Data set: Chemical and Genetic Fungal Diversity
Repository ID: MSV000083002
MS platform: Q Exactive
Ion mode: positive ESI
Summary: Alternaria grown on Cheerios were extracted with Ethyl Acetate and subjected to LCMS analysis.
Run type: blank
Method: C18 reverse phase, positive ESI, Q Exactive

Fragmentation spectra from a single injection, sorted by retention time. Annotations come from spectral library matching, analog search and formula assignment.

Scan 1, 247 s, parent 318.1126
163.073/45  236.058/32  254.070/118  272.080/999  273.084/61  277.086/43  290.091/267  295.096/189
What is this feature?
No annotation.

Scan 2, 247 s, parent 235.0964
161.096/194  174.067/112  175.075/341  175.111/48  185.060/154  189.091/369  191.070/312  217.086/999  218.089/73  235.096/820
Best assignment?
C13H15O4+; most likely C13H14O4 as [M+H]+. No structure assigned. (p = 0.84).
Peak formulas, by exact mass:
- m/z 161.096 C11H13O+ (C2H2O3 lost)
- m/z 174.067 C11H10O2+•
- m/z 175.075 C11H11O2+ (C2H4O2 lost)
- m/z 185.060 C12H9O2+ (CH6O2 lost)
- m/z 189.091 C12H13O2+ (CH2O2 lost)
- m/z 191.070 C11H11O3+ (C2H4O lost)
- m/z 217.086 C13H13O3+ (H2O lost)
- m/z 235.096 precursor

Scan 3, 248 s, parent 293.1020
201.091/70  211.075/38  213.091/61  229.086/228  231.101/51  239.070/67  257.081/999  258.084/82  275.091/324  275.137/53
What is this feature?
[M+H]+, C15H16O6, COc1cc(O)c2c(c1)C1=CC(O)C(O)CC1(C)OC2=O, Altenuene [level 2].
Peak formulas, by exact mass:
- m/z 201.091 C13H13O2+ (C2H4O4 lost)
- m/z 211.075 C14H11O2+ (CH6O4 lost)
- m/z 213.091 C14H13O2+ (CH4O4 lost)
- m/z 229.086 C14H13O3+ (CH2O2 + H2O lost)
- m/z 231.101 C14H15O3+ (CH2O3 lost)
- m/z 239.070 C15H11O3+ (3 H2O lost)
- m/z 257.081 C15H13O4+ (2 H2O lost)
- m/z 275.091 C15H15O5+ (H2O lost)

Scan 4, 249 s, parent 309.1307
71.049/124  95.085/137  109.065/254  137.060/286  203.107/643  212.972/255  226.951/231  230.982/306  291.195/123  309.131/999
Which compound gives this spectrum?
Ion formula C14H22NaO6+; adduct and structure open. Another ion of the same compound would help confirm this. (p = 0.97).
Peak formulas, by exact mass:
- m/z 71.049 C4H7O+
- m/z 95.085 C7H11+
- m/z 109.065 C7H9O+
- m/z 137.060 C8H9O2+
- m/z 203.107 C13H15O2+
- m/z 309.131 precursor

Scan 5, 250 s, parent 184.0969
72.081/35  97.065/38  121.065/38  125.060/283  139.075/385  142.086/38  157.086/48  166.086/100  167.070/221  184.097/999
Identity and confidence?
C9H14NO3+; most likely C9H13NO3 as [M+H]+. No structure assigned. (p = 0.92).
Possible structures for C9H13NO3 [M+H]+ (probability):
- 3-Aipta, CC(=O)C1=C(O)C(C(C)C)NC1=O: 0.15
- not listed: 0.85
Peak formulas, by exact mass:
- m/z 72.081 C4H10N+
- m/z 97.065 C6H9O+ (C3H5NO2 lost)
- m/z 121.065 C8H9O+ (CH5NO2 lost)
- m/z 125.060 C7H9O2+ (C2H5NO lost)
- m/z 139.075 C8H11O2+ (CH3NO lost)
- m/z 142.086 C7H12NO2+ (C2H2O lost)
- m/z 157.086 C8H13O3+ (HCN lost)
- m/z 166.086 C9H12NO2+ (H2O lost)
- m/z 167.070 C9H11O3+ (NH3 lost)
- m/z 184.097 precursor

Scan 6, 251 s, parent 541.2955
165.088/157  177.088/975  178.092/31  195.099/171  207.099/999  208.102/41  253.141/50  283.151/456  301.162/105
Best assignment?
No annotation.

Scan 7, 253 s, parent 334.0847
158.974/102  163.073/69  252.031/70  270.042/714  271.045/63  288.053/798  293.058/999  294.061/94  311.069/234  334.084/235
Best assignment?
No confident match or formula.

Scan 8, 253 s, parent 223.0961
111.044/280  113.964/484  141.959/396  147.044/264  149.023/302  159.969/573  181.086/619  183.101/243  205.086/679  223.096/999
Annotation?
C12H15O4+; most likely C12H14O4 as [M+H]+. No structure assigned. (p = 0.96).
Peak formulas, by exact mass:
- m/z 111.044 C6H7O2+
- m/z 147.044 C9H7O2+ (C3H8O2 lost)
- m/z 149.023 C8H5O3+ (C4H10O lost)
- m/z 181.086 C10H13O3+ (C2H2O lost)
- m/z 205.086 C12H13O3+ (H2O lost)
- m/z 223.096 precursor

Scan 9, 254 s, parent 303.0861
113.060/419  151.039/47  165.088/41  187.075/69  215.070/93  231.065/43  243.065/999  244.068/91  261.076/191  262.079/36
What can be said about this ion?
Ion formula C16H15O6+; adduct and structure open. (p = 1.00).
Peak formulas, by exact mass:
- m/z 113.060 C6H9O2+
- m/z 151.039 C8H7O3+
- m/z 187.075 C12H11O2+
- m/z 215.070 C13H11O3+ (C3H4O3 lost)
- m/z 231.065 C13H11O4+ (C3H4O2 lost)
- m/z 243.065 C14H11O4+ (C2H4O2 lost)
- m/z 261.076 C14H13O5+ (C2H2O lost)

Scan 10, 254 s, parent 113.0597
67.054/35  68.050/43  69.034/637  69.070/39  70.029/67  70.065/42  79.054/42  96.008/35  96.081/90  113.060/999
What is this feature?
Ion formula C6H9O2+; adduct and structure open. Possibly formed in the source. (p = 1.00).
Peak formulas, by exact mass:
- m/z 67.054 C5H7+ (CH2O2 lost)
- m/z 69.034 C4H5O+ (C2H4O lost)
- m/z 69.070 C5H9+ (CO2 lost)
- m/z 113.060 precursor

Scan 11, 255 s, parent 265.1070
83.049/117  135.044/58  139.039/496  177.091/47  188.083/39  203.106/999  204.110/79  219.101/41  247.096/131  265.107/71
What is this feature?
Ion formula C14H17O5+; adduct and structure open. (p = 1.00).
Peak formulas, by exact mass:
- m/z 83.049 C5H7O+
- m/z 135.044 C8H7O2+
- m/z 139.039 C7H7O3+
- m/z 177.091 C11H13O2+ (C3H4O3 lost)
- m/z 203.106 C13H15O2+ (CH2O3 lost)
- m/z 219.101 C13H15O3+ (CH2O2 lost)
- m/z 247.096 C14H15O4+ (H2O lost)
- m/z 265.107 precursor

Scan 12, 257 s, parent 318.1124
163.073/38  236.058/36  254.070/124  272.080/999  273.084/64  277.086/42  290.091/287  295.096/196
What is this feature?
Unknown.

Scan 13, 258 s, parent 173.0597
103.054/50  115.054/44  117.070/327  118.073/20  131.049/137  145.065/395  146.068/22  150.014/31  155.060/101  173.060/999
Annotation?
Ion formula C11H9O2+; adduct and structure open. (p = 1.00).
Peak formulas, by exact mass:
- m/z 103.054 C8H7+ (C3H2O2 lost)
- m/z 115.054 C9H7+ (C2H2O2 lost)
- m/z 117.070 C9H9+ (C2O2 lost)
- m/z 131.049 C9H7O+ (C2H2O lost)
- m/z 145.065 C10H9O+ (CO lost)
- m/z 173.060 precursor

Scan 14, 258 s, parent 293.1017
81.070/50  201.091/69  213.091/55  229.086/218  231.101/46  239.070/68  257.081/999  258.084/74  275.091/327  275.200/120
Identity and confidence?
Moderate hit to Altenuene, COc1cc(O)c2c(c1)C1=CC(O)C(O)CC1(C)OC2=O; C15H16O6 as [M+H]+. The formula is firmer than the structure.
Peak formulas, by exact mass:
- m/z 201.091 C13H13O2+ (C2H4O4 lost)
- m/z 213.091 C14H13O2+ (CH4O4 lost)
- m/z 229.086 C14H13O3+ (CH2O2 + H2O lost)
- m/z 231.101 C14H15O3+ (CH2O3 lost)
- m/z 239.070 C15H11O3+ (3 H2O lost)
- m/z 257.081 C15H13O4+ (2 H2O lost)
- m/z 275.091 C15H15O5+ (H2O lost)

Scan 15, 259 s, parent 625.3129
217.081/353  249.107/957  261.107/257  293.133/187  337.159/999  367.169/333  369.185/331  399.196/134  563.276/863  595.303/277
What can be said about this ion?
No annotation.

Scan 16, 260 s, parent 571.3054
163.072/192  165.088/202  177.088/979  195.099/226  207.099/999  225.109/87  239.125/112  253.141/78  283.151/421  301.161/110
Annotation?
Unassigned.

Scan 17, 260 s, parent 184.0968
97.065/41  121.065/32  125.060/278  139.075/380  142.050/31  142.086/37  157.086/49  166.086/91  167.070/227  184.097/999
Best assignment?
C9H14NO3+; most likely C9H13NO3 as [M+H]+. No structure assigned. (p = 0.92).
Possible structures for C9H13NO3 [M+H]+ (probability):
- 3-Aipta, CC(=O)C1=C(O)C(C(C)C)NC1=O: 0.15
- not listed: 0.85
Peak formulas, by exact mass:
- m/z 97.065 C6H9O+ (C3H5NO2 lost)
- m/z 121.065 C8H9O+ (CH5NO2 lost)
- m/z 125.060 C7H9O2+ (C2H5NO lost)
- m/z 139.075 C8H11O2+ (CH3NO lost)
- m/z 142.050 C6H8NO3+ (C3H6 lost)
- m/z 142.086 C7H12NO2+ (C2H2O lost)
- m/z 157.086 C8H13O3+ (HCN lost)
- m/z 166.086 C9H12NO2+ (H2O lost)
- m/z 167.070 C9H11O3+ (NH3 lost)
- m/z 184.097 precursor

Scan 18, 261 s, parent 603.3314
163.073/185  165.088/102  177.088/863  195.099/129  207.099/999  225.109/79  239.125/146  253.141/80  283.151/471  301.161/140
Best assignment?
Unknown.

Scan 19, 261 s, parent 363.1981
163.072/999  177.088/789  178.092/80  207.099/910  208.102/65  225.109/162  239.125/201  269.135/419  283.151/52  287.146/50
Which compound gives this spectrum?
No confident match or formula.

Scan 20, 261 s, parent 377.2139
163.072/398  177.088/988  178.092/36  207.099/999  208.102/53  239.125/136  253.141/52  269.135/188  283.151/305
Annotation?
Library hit: COCN(CO)c1nc(N(COC)COC)nc(N(COC)COC)n1; C14H28N6O6; [M+H]+.
Peak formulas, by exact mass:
- m/z 163.072 C6H7N6+
- m/z 177.088 C7H9N6+
- m/z 207.099 C8H11N6O+
- m/z 283.151 C11H19N6O3+ (C3H10O3 lost)
